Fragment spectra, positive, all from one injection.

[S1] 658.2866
	613.2307 : 0.20 (C32H37O12+ (loss of C2H7N))
	387.1439 : 0.58
	263.0930 : 0.15 (C14H15O5+)
	225.0760 : 0.30
	191.0708 : 1.00 (C11H11O3+)
	181.0502 : 0.68 (C9H9O4+)
	163.0759 : 0.24 (C10H11O2+)
	151.0395 : 0.77 (C8H7O3+)
	137.0602 : 0.60 (C8H9O2+)
	131.0498 : 0.30 (C9H7O+)
-> C34H44NO12+; most likely C34H40O12 as [M+NH4]+. No structure assigned. Class: Furanoid lignans. Estimated probability 0.98. RT = 15.6 min

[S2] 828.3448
	566.2104 : 0.25
	565.2076 : 0.63
	417.1542 : 0.35 (C32H19N+•)
	416.1472 : 0.20
	205.0859 : 0.07
	191.0706 : 0.17 (C11H11O3+)
	181.0499 : 0.47 (C9H9O4+)
	173.0600 : 0.17 (C11H9O2+)
	167.0708 : 1.00 (C9H11O3+)
	131.0494 : 0.09 (C9H7O+)
-> Ion formula C42H54NO16+; adduct and structure open. Estimated probability 0.98. RT = 15.6 min

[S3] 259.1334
	259.1335 : 0.89 (C16H19O3+ (precursor))
	165.0915 : 0.40 (C10H13O2+ (loss of C6H6O))
	152.0804 : 0.09
	151.0758 : 0.69 (C9H11O2+ (loss of C7H8O))
	122.0686 : 0.09
	121.0654 : 1.00 (C8H9O+ (loss of C8H10O2))
	105.0707 : 0.11
	103.0549 : 0.12 (C8H7+ (loss of C8H12O3))
	93.0706 : 0.16
	91.0551 : 0.10
-> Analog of batatasin III (COc1cc(O)cc(CCc2cccc(O)c2)c1); mass difference +14.0157, +CH2. (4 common, 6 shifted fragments) Formula C16H18O3, [M+H]+. The scaffold is a hypothesis. RT = 15.7 min

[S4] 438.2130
	260.1372 : 0.21
	259.1337 : 1.00 (C16H19O3+ (loss of C6H13NO5))
	165.0916 : 0.18 (C10H13O2+)
	152.0796 : 0.04
	151.0759 : 0.31 (C9H11O2+)
	122.0686 : 0.02
	121.0654 : 0.34 (C8H9O+)
	97.0291 : 0.04
	93.0705 : 0.04 (C7H9+)
	85.0294 : 0.07 (C4H5O2+)
-> C22H32NO8+; most likely C22H28O8 as [M+NH4]+. No structure assigned. Class: Stilbenes. Estimated probability 0.99. RT = 15.7 min.
Candidates for C22H28O8 [M+NH4]+, with the chance of each: COc1cc(CCc2cccc(OC3OC(CO)C(O)C(O)C3O)c2)cc(OC)c1 (in silico): 0.06 | COc1ccc(CCc2cccc(OC3OC(CO)C(O)C(O)C3O)c2)cc1OC: 0.06 | something else: 0.88

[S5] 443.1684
	443.1696 : 1.00 (C22H28NaO8+ (precursor))
	426.3160 : 0.09
	234.1789 : 0.02
	175.1333 : 0.02 (C9H19O3+)
	118.0953 : 0.02
	117.0914 : 0.08 (C6H13O2+)
	90.0557 : 0.03
	73.0291 : 0.05 (C3H5O2+)
	60.0534 : 0.02
	59.0501 : 0.20 (C3H7O+)
-> C22H28NaO8+; most likely C22H28O8 as [M+Na]+. No structure assigned. This ion alone may not settle the call. Estimated probability 0.93. RT = 15.7 min

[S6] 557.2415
	480.4471 : 0.03
	378.8482 : 0.02
	369.2219 : 0.03
	291.1188 : 0.16
	290.1159 : 1.00 (C17H17NNaO2+)
	285.7426 : 0.02
	188.0030 : 0.03
	150.9684 : 0.02
	93.9226 : 0.02
-> Ion formula C34H34N2NaO4+; adduct and structure open. This ion alone may not settle the call. Estimated probability 0.97. RT = 15.7 min

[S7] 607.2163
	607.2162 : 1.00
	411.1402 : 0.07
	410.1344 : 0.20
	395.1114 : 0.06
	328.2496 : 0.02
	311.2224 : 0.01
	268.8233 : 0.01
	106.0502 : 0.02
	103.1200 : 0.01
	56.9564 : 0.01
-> Unassigned. RT = 15.8 min

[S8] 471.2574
	471.2583 : 1.00 (C22H40NaO9+ (precursor))
	310.2082 : 0.05
	309.2048 : 0.18 (C16H30NaO4+ (loss of C6H10O5))
	291.1944 : 0.01
	255.1655 : 0.01
	203.0532 : 0.06 (C6H12NaO6+)
	185.0425 : 0.02 (C6H10NaO5+)
	95.0862 : 0.01
-> C22H40NaO9+; most likely C22H40O9 as [M+Na]+. No structure assigned. Estimated probability 0.98. RT = 15.9 min

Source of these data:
Organism: Cyrtopodium glutiniferum
MS platform: Q Exactive Plus
Preparation in this study: Orchid extracts analysed on a Q Exactive Plus mass spectrometer.
Dataset: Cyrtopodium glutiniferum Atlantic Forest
